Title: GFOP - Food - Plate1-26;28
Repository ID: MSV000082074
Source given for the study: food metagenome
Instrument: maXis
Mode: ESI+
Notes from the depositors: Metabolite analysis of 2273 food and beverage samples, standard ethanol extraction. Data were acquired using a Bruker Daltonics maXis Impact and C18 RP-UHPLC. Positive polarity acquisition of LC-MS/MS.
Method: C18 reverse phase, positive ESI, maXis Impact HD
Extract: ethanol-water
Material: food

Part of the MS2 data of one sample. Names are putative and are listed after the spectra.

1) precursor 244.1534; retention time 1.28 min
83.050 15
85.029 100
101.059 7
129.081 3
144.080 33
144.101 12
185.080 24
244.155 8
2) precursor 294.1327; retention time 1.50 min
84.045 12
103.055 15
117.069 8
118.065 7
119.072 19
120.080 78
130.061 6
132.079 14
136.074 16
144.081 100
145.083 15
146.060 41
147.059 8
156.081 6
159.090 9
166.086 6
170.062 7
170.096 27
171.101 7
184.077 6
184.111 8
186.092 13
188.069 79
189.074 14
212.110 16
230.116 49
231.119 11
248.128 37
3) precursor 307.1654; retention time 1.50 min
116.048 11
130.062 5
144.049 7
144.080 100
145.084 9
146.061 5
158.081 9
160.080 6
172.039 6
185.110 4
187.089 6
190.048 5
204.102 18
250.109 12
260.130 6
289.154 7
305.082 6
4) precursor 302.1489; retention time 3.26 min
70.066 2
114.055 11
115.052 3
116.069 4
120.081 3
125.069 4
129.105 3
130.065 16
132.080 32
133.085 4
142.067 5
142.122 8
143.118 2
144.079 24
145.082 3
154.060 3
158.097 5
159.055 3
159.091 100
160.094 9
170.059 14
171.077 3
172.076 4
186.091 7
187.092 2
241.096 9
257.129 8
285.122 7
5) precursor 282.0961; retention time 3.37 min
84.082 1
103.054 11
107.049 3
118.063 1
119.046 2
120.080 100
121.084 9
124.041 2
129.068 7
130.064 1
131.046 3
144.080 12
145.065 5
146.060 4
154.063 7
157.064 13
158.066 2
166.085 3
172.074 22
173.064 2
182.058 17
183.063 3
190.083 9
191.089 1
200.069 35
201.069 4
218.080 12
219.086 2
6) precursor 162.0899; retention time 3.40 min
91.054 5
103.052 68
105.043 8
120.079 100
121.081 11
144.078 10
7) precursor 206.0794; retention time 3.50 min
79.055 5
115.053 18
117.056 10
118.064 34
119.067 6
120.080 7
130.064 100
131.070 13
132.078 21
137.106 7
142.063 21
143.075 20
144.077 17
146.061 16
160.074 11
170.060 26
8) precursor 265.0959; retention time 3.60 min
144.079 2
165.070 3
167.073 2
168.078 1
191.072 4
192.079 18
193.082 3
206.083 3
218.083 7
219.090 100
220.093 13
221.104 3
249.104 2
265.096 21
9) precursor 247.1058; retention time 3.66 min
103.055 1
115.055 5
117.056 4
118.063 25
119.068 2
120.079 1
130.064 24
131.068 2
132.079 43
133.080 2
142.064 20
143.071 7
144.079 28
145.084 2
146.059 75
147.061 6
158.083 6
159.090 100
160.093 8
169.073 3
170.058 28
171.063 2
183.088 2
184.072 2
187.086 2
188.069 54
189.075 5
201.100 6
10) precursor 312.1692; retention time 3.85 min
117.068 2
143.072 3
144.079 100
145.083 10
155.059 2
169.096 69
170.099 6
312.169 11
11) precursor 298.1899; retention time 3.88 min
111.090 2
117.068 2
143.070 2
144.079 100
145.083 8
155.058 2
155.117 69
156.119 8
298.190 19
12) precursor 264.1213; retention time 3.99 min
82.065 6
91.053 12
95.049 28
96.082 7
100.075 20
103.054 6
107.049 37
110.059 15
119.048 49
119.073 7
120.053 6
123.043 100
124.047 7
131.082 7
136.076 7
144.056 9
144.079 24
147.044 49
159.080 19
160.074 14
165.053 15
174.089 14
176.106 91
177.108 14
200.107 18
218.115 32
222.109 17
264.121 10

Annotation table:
1 (244.1534): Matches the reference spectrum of CAR 5:1: C12H22NO4, ion [M]+. The chain is known only by its carbons and double bonds.
2 (294.1327): Likely formula C15H19NO5 ([M+H]+, ion C15H20NO5+). Confidence 0.91.
3 (307.1654): No annotation.
4 (302.1489): [M+H]+ of C16H19N3O3. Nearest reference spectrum trp-pro, C1CCN(C(=O)C(N)Cc2c[nH]c3ccccc23)C1C(=O)O; the fit is partial, so an isomer is as likely.
5 (282.0961): Likely formula C13H15NO6 ([M+H]+, ion C13H16NO6+). Likely class: Carboxylic acids and derivatives.
Chance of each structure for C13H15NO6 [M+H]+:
- 0.13 O=C(O)CC(O)C(=O)NC(Cc1ccccc1)C(=O)O (in silico)
- 0.07 O=C(CC(O)C(=O)O)NC(Cc1ccccc1)C(=O)O (in silico)
- 0.80 not listed
6 (162.0899): Likely formula C10H11NO ([M+H]+, ion C10H12NO+). Confidence 0.72.
7 (206.0794): [M+H]+ of Indolelactic acid (C11H11NO3); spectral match. O=C(O)C(O)Cc1c[nH]c2ccccc12
8 (265.0959): Likely formula C16H12N2O2 ([M+H]+, ion C16H13N2O2+).
9 (247.1058): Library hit: N-Acetyltryptophan; C13H14N2O3; [M+H]+; CC(O)=NC(Cc1c[nH]c2ccccc12)C(=O)O.
10 (312.1692): Fragments: 169.096 C8H13N2O2+, 144.079 C10H10N+. Ion formula C18H22N3O2+; adduct and structure open. Confidence 0.97.
11 (298.1899): Level 4: C18H23N3O | [M+H]+.
12 (264.1213): Peaks explained: 176.106 C11H14NO+, 147.044 C9H7O2+, 123.043 C7H7O2+, 119.048 C8H7O+. Likely formula C14H17NO4 ([M+H]+, ion C14H18NO4+). Likely class: Carboxylic acids and derivatives. Confidence 0.92.
Chance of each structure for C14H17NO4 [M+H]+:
- 0.11 CC(=O)C=C(C)NC(Cc1ccc(O)cc1)C(=O)O (in silico)
- 0.89 not listed
